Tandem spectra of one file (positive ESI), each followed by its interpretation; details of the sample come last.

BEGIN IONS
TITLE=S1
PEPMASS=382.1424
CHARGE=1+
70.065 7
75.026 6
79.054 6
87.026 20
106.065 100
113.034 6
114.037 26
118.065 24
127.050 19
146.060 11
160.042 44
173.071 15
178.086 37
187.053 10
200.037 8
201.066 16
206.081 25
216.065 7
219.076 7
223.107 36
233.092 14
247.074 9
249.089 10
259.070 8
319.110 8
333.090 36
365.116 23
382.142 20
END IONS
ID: C17H24N3O5S+; most likely C17H23N3O5S as [M+H]+. No structure assigned. Likely class: Carboxylic acids and derivatives. Confidence 0.79. RT 240 s.
Candidates for C17H23N3O5S [M+H]+, with the chance of each: COC(=O)C(NC(=O)C(N)c1ccccc1)C1NC(C(=O)O)C(C)(C)S1 (in silico) 0.14 | something else 0.86
Annotated peaks: m/z 70.065 C4H8N+ | m/z 75.026 C3H7S+ | m/z 79.054 C6H7+ | m/z 87.026 C4H7S+ | m/z 106.065 C7H8N+ | m/z 113.034 C4H5N2O2+ | m/z 114.037 C5H8NS+ | m/z 118.065 C8H8N+ | m/z 127.050 C5H7N2O2+ | m/z 146.060 C9H8NO+ | m/z 160.042 C6H10NO2S+ | m/z 173.071 C10H9N2O+ | m/z 178.086 C10H12NO2+ | m/z 200.037 C8H10NO3S+ | m/z 201.066 C11H9N2O2+ | m/z 206.081 C11H12NO3+ | m/z 219.076 C11H11N2O3+ | m/z 223.107 C11H15N2O3+ | m/z 233.092 C12H13N2O3+ | m/z 247.074 C9H15N2O4S+ | m/z 259.070 C13H11N2O4+ | m/z 319.110 C16H19N2O3S+ | m/z 333.090 C16H17N2O4S+ | m/z 365.116 C17H21N2O5S+ | m/z 382.142 precursor

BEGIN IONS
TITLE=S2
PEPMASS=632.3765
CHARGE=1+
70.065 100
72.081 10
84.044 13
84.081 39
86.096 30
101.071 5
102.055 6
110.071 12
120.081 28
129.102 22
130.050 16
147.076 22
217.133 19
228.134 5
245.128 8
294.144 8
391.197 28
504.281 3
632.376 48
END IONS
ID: C31H50N7O7+; most likely C31H49N7O7 as [M+H]+. No structure assigned. Likely class: Polypeptides. Confidence 0.91. RT 237 s.
Annotated peaks: m/z 70.065 C4H8N+ | m/z 72.081 C4H10N+ | m/z 84.044 C4H6NO+ | m/z 84.081 C5H10N+ | m/z 86.096 C5H12N+ | m/z 101.071 C4H9N2O+ | m/z 102.055 C4H8NO2+ | m/z 110.071 C5H8N3+ | m/z 120.081 C8H10N+ | m/z 129.102 C6H13N2O+ | m/z 130.050 C5H8NO3+ | m/z 147.076 C5H11N2O3+ | m/z 217.133 C13H17N2O+ | m/z 228.134 C10H18N3O3+ | m/z 245.128 C14H17N2O2+ | m/z 294.144 C14H20N3O4+ | m/z 391.197 C19H27N4O5+ | m/z 632.376 precursor

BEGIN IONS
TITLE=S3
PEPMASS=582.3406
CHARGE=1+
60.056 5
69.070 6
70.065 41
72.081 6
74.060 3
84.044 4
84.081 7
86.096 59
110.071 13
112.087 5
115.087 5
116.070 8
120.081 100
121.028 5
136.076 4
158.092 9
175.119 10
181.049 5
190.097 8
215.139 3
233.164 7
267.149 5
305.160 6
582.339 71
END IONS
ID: C30H44N7O5+ fits the precursor and fragments; [M+H]+ of C30H43N7O5. Structure not assigned. RT 239 s.
Annotated peaks: m/z 69.070 C5H9+ | m/z 70.065 C4H8N+ | m/z 72.081 C4H10N+ | m/z 84.081 C5H10N+ | m/z 86.096 C5H12N+ | m/z 110.071 C5H8N3+ | m/z 112.087 C5H10N3+ | m/z 115.087 C5H11N2O+ | m/z 116.070 C5H10NO2+ | m/z 120.081 C8H10N+ | m/z 121.028 C7H5O2+ | m/z 136.076 C8H10NO+ | m/z 158.092 C6H12N3O2+ | m/z 175.119 C6H15N4O2+ | m/z 181.049 C9H9O4+ | m/z 190.097 C10H12N3O+ | m/z 233.164 C14H21N2O+ | m/z 267.149 C17H19N2O+ | m/z 305.160 C15H21N4O3+ | m/z 582.339 precursor

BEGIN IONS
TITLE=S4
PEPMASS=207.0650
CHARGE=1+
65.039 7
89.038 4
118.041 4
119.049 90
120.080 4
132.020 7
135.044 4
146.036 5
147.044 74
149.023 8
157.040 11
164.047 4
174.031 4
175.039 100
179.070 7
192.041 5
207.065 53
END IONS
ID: Composition C11H11O4+; not identified further. Confidence 1.00. RT 238 s.
Annotated peaks: m/z 65.039 C5H5+ | m/z 89.038 C7H5+ | m/z 119.049 C8H7O+ | m/z 147.044 C9H7O2+ | m/z 149.023 C8H5O3+ | m/z 175.039 C10H7O3+ | m/z 179.070 C10H11O3+ | m/z 207.065 precursor

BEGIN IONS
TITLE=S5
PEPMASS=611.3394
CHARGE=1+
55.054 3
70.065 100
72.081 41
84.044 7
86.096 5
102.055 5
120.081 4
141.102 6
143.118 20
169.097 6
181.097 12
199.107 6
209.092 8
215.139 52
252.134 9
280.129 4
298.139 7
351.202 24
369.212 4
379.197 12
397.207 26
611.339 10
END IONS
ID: C28H47N6O9+; most likely C28H46N6O9 as [M+H]+. No structure assigned. Likely class: Polypeptides. Confidence 0.92. RT 238 s.
Candidates for C28H46N6O9 [M+H]+, with the chance of each: CC(NC(=O)C1CCCN1C(=O)C(N)CCC(=O)O)C(=O)NC(C(=O)N1CCCC1C(=O)NC(C(=O)O)C(C)C)C(C)C (in silico) 0.17 | something else 0.83
Annotated peaks: m/z 70.065 C4H8N+ | m/z 72.081 C4H10N+ | m/z 84.044 C4H6NO+ | m/z 86.096 C5H12N+ | m/z 102.055 C4H8NO2+ | m/z 141.102 C7H13N2O+ | m/z 143.118 C7H15N2O+ | m/z 169.097 C8H13N2O2+ | m/z 181.097 C9H13N2O2+ | m/z 199.107 C9H15N2O3+ | m/z 209.092 C10H13N2O3+ | m/z 215.139 C10H19N2O3+ | m/z 252.134 C12H18N3O3+ | m/z 298.139 C13H20N3O5+ | m/z 397.207 C18H29N4O6+ | m/z 611.339 precursor

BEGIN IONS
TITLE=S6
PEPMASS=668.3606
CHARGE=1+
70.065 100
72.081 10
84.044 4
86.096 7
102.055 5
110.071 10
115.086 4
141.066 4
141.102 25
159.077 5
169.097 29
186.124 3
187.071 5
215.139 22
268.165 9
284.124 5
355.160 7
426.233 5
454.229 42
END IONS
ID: C30H50N7O10+; most likely C30H49N7O10 as [M+H]+. No structure assigned. Confidence 0.95. RT 239 s.
Annotated peaks: m/z 70.065 C4H8N+ | m/z 72.081 C4H10N+ | m/z 84.044 C4H6NO+ | m/z 86.096 C5H12N+ | m/z 102.055 C4H8NO2+ | m/z 110.071 C5H8N3+ | m/z 141.102 C7H13N2O+ | m/z 159.077 C6H11N2O3+ | m/z 169.097 C8H13N2O2+ | m/z 187.071 C7H11N2O4+ | m/z 215.139 C10H19N2O3+ | m/z 268.165 C13H22N3O3+ | m/z 284.124 C12H18N3O5+ | m/z 454.229 C20H32N5O7+

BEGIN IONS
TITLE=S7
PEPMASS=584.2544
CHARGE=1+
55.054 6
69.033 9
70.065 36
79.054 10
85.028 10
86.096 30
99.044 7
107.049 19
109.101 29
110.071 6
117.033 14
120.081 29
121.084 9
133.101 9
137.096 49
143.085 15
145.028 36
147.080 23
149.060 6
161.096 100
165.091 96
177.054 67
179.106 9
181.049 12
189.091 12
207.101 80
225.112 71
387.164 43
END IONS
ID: Composition C24H42NO15+; not identified further. Confidence 0.99. RT 238 s.
Annotated peaks: m/z 55.054 C4H7+ | m/z 69.033 C4H5O+ | m/z 79.054 C6H7+ | m/z 85.028 C4H5O2+ | m/z 99.044 C5H7O2+ | m/z 107.049 C7H7O+ | m/z 109.101 C8H13+ | m/z 117.033 C8H5O+ | m/z 133.101 C10H13+ | m/z 137.096 C9H13O+ | m/z 143.085 C11H11+ | m/z 145.028 C9H5O2+ | m/z 147.080 C10H11O+ | m/z 149.060 C9H9O2+ | m/z 161.096 C11H13O+ | m/z 165.091 C10H13O2+ | m/z 177.054 C10H9O3+ | m/z 179.106 C11H15O2+ | m/z 181.049 C9H9O4+ | m/z 189.091 C12H13O2+ | m/z 207.101 C12H15O3+ | m/z 225.112 C12H17O4+ | m/z 387.164 C18H27O9+

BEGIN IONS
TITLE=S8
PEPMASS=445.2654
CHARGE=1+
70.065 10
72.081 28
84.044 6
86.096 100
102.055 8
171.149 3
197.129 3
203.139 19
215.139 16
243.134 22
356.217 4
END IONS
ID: C20H37N4O7+; most likely C20H36N4O7 as [M+H]+. No structure assigned. Confidence 0.92. RT 238 s.
Candidates for C20H36N4O7 [M+H]+, with the chance of each: CCC(C)C(NC(=O)C(C)NC(=O)C(CCC(=O)O)NC(=O)C(N)CC(C)C)C(=O)O (in silico) 0.10 | something else 0.90
Annotated peaks: m/z 70.065 C4H8N+ | m/z 72.081 C4H10N+ | m/z 84.044 C4H6NO+ | m/z 86.096 C5H12N+ | m/z 102.055 C4H8NO2+ | m/z 203.139 C9H19N2O3+ | m/z 215.139 C10H19N2O3+ | m/z 243.134 C11H19N2O4+

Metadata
Sample origin: Mus musculus
Instrument: Q Exactive
Material: cecum
Extract: 70% methanol
Project: BAAT knockout mouse metabolome
